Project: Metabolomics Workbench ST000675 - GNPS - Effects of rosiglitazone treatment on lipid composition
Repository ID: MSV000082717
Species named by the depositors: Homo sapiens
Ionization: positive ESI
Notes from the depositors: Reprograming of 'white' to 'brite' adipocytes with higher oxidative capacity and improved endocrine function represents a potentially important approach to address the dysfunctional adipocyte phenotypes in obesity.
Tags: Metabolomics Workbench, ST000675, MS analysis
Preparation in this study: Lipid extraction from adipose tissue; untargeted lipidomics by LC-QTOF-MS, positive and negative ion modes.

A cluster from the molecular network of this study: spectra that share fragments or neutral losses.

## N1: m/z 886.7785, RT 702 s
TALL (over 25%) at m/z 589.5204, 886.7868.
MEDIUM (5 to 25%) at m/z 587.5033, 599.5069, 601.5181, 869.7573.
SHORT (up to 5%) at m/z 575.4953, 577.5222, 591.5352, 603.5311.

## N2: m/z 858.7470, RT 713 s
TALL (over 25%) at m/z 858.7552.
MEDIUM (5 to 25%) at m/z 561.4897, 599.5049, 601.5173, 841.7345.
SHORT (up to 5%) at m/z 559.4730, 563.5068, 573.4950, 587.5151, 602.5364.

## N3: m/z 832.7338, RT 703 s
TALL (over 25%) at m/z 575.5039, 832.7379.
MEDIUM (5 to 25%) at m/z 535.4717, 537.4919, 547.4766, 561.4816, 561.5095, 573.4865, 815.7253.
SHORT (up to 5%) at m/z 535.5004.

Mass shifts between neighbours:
N2 to N1: +28.0315, +C2H4
N3 to N2: +26.0132, +C2H2

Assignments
N1: Ion C56H104NO6+, likely [M+NH4]+ of C56H100O6; structure open. Class: Glycerolipids. Confidence 0.98.
N2: Ion formula C54H100NO6+; adduct and structure open. Confidence 1.00.
N3: Fragment formulas: 575.5039 C37H67O4+, 573.4865 C37H65O4+, 535.4717 C34H63O4+. Level 3: TG 49:3 | C52H94O6 | [M+NH4]+.
